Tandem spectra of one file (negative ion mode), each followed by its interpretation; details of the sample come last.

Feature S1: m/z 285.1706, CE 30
[59.0137,999][C2H3O2-] [87.0089,645][C3H3O3-] [285.1719,552][C15H25O5- (precursor)]
Annotation: Composition C15H25O5-; not identified further. tR 514 s.

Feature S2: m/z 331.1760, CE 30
[59.0138,999][C2H3O2-] [64.0080,93] [87.0086,120][C3H3O3-] [113.0614,111][C6H9O2-] [186.9215,98]
[331.1776,146][C16H27O7- (precursor)]
Annotation: Composition C16H27O7-; not identified further. tR 514 s.

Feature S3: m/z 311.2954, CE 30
[223.2066,409][C15H27O- (C5H12O lost)] [264.2494,179] [294.1676,191] [311.2958,999][C20H39O2- (precursor)]
Annotation: Composition C20H39O2-; not identified further. Class: Prenol lipids. tR 514 s.

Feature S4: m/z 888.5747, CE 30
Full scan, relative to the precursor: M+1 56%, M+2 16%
[168.0430,68][C4H11NO4P-] [203.1806,34] [224.0693,49][C7H15NO5P-] [257.2273,182][C19H29-] [301.2173,999][C20H29O2-]
[302.2206,62] [303.2329,92][C20H31O2-] [305.2485,695][C20H33O2-] [306.2518,45] [530.3253,102][C27H49NO7P-]
[814.5389,270][C47H77NO8P- (C3H6O2 lost)] [815.5416,43]
Annotation: phosphatidylcholine; PC 20:3_20:5; C48H80NO8P; [M+CH3COO]-. tR 515 s.

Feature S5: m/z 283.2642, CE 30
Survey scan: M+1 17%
[57.0345,8][C3H5O-] [83.0502,7][C5H7O-] [110.1015,6] [214.2728,6] [283.2642,999][C18H35O2- (precursor)]
Annotation: Composition C18H35O2-; not identified further. May be an in-source fragment. tR 515 s.

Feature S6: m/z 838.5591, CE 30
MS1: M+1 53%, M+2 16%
[168.0431,52][C4H11NO4P-] [224.0691,33] [275.2016,215][C18H27O2-] [277.2173,999][C18H29O2-] [278.2210,59]
[279.2329,631][C18H31O2-] [280.2375,33] [281.2485,182][C18H33O2-] [303.2330,35] [504.3099,64][C25H47NO7P-]
[764.5244,269][C43H75NO8P- (C3H6O2 lost)] [765.5244,39]
Annotation: [M+CH3COO]- of PC 18:2_18:3, C44H78NO8P (rule-based lipid annotation). Double-bond positions are not determined. tR 515 s.

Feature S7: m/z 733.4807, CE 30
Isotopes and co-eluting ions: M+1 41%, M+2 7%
[78.9594,39] [110.9856,138][CH4O4P-] [167.0119,66][C4H8O5P-] [257.2264,187][C19H29-] [267.0244,34]
[281.2481,695][C18H33O2-] [282.2535,54] [301.2174,999][C20H29O2-] [302.2199,79] [357.0852,33]
[449.2680,108][C22H42O7P-] [733.4822,74][C42H70O8P- (precursor)]
Annotation: Likely formula C42H71O8P ([M-H]-, ion C42H70O8P-). Class: Glycerophospholipids. tR 515 s.
Possible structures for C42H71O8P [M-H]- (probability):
CCC=CCC=CCC=CCC=CCC=CCCCC(=O)OC(COC(=O)CCCCCCCC=CCCCCCCCC)COP(=O)(O)OC 0.47
CCC=CCC=CCC=CCC=CCC=CCCCC(=O)OCC(COP(=O)(O)OC)OC(=O)CCCCCCCC=CCCCCCCCC (in silico) 0.04
other 0.49

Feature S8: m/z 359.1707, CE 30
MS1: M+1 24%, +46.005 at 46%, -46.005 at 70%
[59.0139,999][C2H3O2-] [72.0610,125] [87.0090,142][C3H3O3-] [87.0448,113][C4H7O2-]
Annotation: Composition C17H27O8-; not identified further. tR 515 s.

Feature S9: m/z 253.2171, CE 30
[125.8394,93] [167.1656,120] [175.0424,106] [209.1548,741][C13H21O2- (C3H8 lost)] [253.2168,999][C16H29O2- (precursor)]
Annotation: Composition C16H29O2-; not identified further. May be an in-source fragment. tR 515 s.

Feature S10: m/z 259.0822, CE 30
[57.0346,197][C3H5O-] [59.0139,546][C2H3O2-] [73.0293,187][C3H5O2-] [75.0009,160] [87.0087,999][C3H3O3-]
[99.0450,316][C5H7O2-] [111.0814,176][C7H11O-] [143.0709,161][C7H11O3-] [144.9984,143] [211.9787,152]
[215.8191,140]
Annotation: Composition C11H15O7-; not identified further. tR 515 s.

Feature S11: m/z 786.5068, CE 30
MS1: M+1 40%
[140.0115,51][C2H7NO4P-] [216.9489,34] [277.2177,123][C18H29O2-] [303.2332,999][C20H31O2-] [303.2754,68]
[304.2360,66] [577.1942,44] [615.3026,43] [620.7595,40]
Annotation: Head-group and chain ions give phosphatidylethanolamine: PE 20:4_20:4, C45H74NO8P, [M-H]-. tR 516 s.

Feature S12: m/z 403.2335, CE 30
[57.0347,185][C3H5O-] [59.0138,999][C2H3O2-] [97.0662,228][C6H9O-] [99.0451,171][C5H7O2-] [181.7777,140]
[214.0956,160] [281.2139,201]
Annotation: Composition C20H35O8-; not identified further. tR 516 s.

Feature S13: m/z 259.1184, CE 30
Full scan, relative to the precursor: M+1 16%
[57.0345,152][C3H5O-] [59.0139,544][C2H3O2-] [73.0294,176][C3H5O2-] [87.0087,907][C3H3O3-] [97.0661,137][C6H9O-]
[99.0458,273][C5H7O2-] [111.0819,214][C7H11O-] [143.0717,256][C7H11O3-] [259.1190,999][C12H19O6- (precursor)]
Annotation: Composition C12H19O6-; not identified further. tR 516 s.

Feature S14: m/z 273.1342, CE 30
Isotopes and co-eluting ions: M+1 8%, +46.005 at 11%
[57.0343,157][C3H5O-] [59.0139,739][C2H3O2-] [87.0088,409][C3H3O3-] [97.0654,175][C6H9O-] [99.0465,162]
[213.0769,673][C10H13O5- (C3H8O lost)] [273.1353,999][C13H21O6- (precursor)]
Annotation: Composition C13H21O6-; not identified further. tR 516 s.

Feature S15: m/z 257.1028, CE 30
[57.0347,835][C3H5O-] [127.0398,576][C6H7O3-] [153.0921,991][C9H13O2-] [195.1370,540] [257.1054,999][C12H17O6- (precursor)]
Annotation: Composition C12H17O6-; not identified further. tR 516 s.

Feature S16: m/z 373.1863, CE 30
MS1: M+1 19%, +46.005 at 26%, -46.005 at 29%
[59.0139,999][C2H3O2-] [59.0173,199] [75.9128,186] [198.9184,187]
Annotation: Composition C18H29O8-; not identified further. tR 516 s.

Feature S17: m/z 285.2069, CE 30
[59.0138,565][C2H3O2-] [87.0088,376][C3H3O3-] [89.9321,185] [97.0659,227][C6H9O-] [267.1988,272]
[285.2081,999][C16H29O4- (precursor)]
Annotation: Composition C16H29O4-; not identified further. tR 516 s.

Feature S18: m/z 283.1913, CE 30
[83.0500,999][C5H7O-] [84.9276,533] [239.1655,540][C14H23O3- (C2H4O lost)]
Annotation: Composition C16H27O4-; not identified further. tR 517 s.

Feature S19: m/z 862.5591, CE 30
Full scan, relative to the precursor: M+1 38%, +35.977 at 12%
[102.9949,89] [115.8793,108] [168.0439,139][C4H11NO4P-] [203.1816,90] [257.2277,167][C19H29-]
[279.2322,999][C18H31O2-] [280.2360,92] [301.2165,879][C20H29O2-] [788.5231,257][C45H75NO8P- (C3H6O2 lost)]
Annotation: PC 18:2_20:5, C46H78NO8P, [M+CH3COO]-; phosphatidylcholine by its class-specific fragments. tR 517 s.

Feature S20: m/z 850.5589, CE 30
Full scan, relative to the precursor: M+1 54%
[168.0431,68][C4H11NO4P-] [224.0692,43][C7H15NO5P-] [243.2117,54][C18H27-] [257.2273,116][C19H29-] [267.2329,999][C17H31O2-]
[268.2365,66] [281.2486,156][C18H33O2-] [287.2017,235][C19H27O2-] [301.2173,658][C20H29O2-] [302.2208,51]
[492.3092,65][C24H47NO7P-] [776.5235,297][C44H75NO8P- (C3H6O2 lost)] [777.5276,61]
Annotation: Head-group and chain ions give phosphatidylcholine: PC 17:1_20:5, C45H78NO8P, [M+CH3COO]-. tR 518 s.

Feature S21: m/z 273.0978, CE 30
[57.0347,233][C3H5O-] [59.0139,830][C2H3O2-] [87.0090,580][C3H3O3-] [169.0875,426][C9H13O3-] [213.0770,999][C10H13O5- (C2H4O2 lost)]
[273.0979,567][C12H17O7- (precursor)]
Annotation: Composition C12H17O7-; not identified further. tR 518 s.

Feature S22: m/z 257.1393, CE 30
[57.0346,335][C3H5O-] [73.0296,314][C3H5O2-] [87.0090,401][C3H3O3-] [92.9238,313] [137.0615,426][C8H9O2-]
[143.0721,376][C7H11O3-] [153.0924,684][C9H13O2-] [257.1404,999][C13H21O5- (precursor)]
Annotation: Composition C13H21O5-; not identified further. tR 518 s.

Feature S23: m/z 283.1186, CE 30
[57.0345,999][C3H5O-] [99.0452,734][C5H7O2-] [107.8834,564] [239.1657,569]
Annotation: Composition C14H19O6-; not identified further. tR 518 s.

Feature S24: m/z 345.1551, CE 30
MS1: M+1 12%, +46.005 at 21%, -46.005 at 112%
[57.0348,163][C3H5O-] [59.0138,999][C2H3O2-] [73.0595,160] [87.0088,159][C3H3O3-] [113.0605,187][C6H9O2-]
[150.1578,154] [345.1544,238][C16H25O8- (precursor)]
Annotation: Composition C16H25O8-; not identified further. tR 518 s.

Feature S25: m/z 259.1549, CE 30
[57.0346,209][C3H5O-] [59.0140,843][C2H3O2-] [87.0085,999][C3H3O3-] [99.0453,331][C5H7O2-] [111.0814,183][C7H11O-]
[112.1233,135] [113.0616,183][C6H9O2-] [143.0720,215][C7H11O3-] [259.1548,450][C13H23O5- (precursor)]
Annotation: Composition C13H23O5-; not identified further. tR 518 s.

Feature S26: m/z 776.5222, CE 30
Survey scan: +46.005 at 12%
[168.0436,77][C4H11NO4P-] [224.0695,43][C7H15NO5P-] [257.2277,89][C19H29-] [267.1955,30] [267.2329,999][C17H31O2-]
[267.2699,31] [268.2370,61] [277.2187,48] [281.2509,95] [287.2010,97][C19H27O2-]
[301.2174,446][C20H29O2-] [776.5236,74][C44H75NO8P- (precursor)]
Annotation: Likely formula C44H76NO8P ([M-H]-, ion C44H75NO8P-). Class: Glycerophospholipids. tR 519 s.
Possible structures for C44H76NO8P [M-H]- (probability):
CCC=CCC=CCC=CCC=CCC=CCCCC(=O)OC(COC(=O)CCCCCCCC=CCCCCCCC)COP(=O)(O)OCCN(C)C (in silico) 0.13
CCC=CCC=CCC=CCC=CCC=CCCCC(=O)OCC(COP(=O)(O)OCCN(C)C)OC(=O)CCCCCCCC=CCCCCCCC (in silico) 0.03
other 0.84

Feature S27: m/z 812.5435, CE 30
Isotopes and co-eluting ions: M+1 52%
[168.0438,54][C4H11NO4P-] [224.0699,51][C7H15NO5P-] [227.2016,328][C14H27O2-] [231.2128,45] [255.2328,457][C16H31O2-]
[259.2432,42][C19H31-] [275.2016,999][C18H27O2-] [276.2058,37] [303.2331,821][C20H31O2-] [304.2375,51]
[452.2787,62][C21H43NO7P-] [480.3088,98][C23H47NO7P-] [738.5078,362][C41H73NO8P- (C3H6O2 lost)] [739.5142,42]
Annotation: phosphatidylcholine; PC 34:4; C42H76NO8P; [M+CH3COO]-. tR 519 s.

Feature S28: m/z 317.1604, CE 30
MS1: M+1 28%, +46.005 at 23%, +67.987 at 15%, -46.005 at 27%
[59.0138,999][C2H3O2-] [66.0196,182] [87.0090,500][C3H3O3-] [87.0452,208][C4H7O2-] [99.0453,592][C5H7O2-]
[113.0616,286][C6H9O2-] [154.8504,172] [189.1267,180] [317.1598,388][C15H25O7- (precursor)]
Annotation: Composition C15H25O7-; not identified further. tR 519 s.

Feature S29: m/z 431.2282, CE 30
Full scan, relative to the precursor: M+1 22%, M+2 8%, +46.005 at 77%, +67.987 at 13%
[55.9444,192] [57.0347,208][C3H5O-] [59.0137,999][C2H3O2-] [82.0997,219] [87.0091,229][C3H3O3-]
[143.0710,250][C7H11O3-] [316.8569,255]
Annotation: Composition C21H35O9-; not identified further. tR 520 s.

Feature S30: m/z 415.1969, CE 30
[59.0138,999][C2H3O2-] [62.0663,149] [87.0090,160][C3H3O3-] [113.0607,172][C6H9O2-] [143.0713,156][C7H11O3-]
[149.1511,131] [171.9019,136] [215.2378,168]
Annotation: Composition C20H31O9-; not identified further. tR 520 s.

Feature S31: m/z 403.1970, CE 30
[59.0138,999][C2H3O2-] [97.0661,208][C6H9O-] [113.0606,194][C6H9O2-] [153.8784,190] [161.0914,165]
[180.9011,154] [312.7504,192]
Annotation: Composition C19H31O9-; not identified further. tR 520 s.

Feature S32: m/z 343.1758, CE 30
[59.0139,999][C2H3O2-] [87.0090,420][C3H3O3-] [168.7886,279]
Annotation: Composition C17H27O7-; not identified further. tR 520 s.

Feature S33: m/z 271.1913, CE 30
[59.0140,431][C2H3O2-] [87.0089,476][C3H3O3-] [174.9834,277] [183.1044,286] [271.1922,999][C15H27O4- (precursor)]
Annotation: Composition C15H27O4-; not identified further. tR 520 s.

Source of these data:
Sample origin: Caenorhabditis elegans
Instrument: Thermo Orbitrap ID-X Tribrid
Study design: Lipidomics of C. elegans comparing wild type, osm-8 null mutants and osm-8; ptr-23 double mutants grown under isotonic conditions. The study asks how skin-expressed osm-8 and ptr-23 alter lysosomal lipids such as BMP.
This injection: material: whole worms (day 1 adults); time: day 1 adult; medium: NGM plates with OP50, 51 mM NaCl; genotype: wild type; method: negative mode lipidomics, C18
Study: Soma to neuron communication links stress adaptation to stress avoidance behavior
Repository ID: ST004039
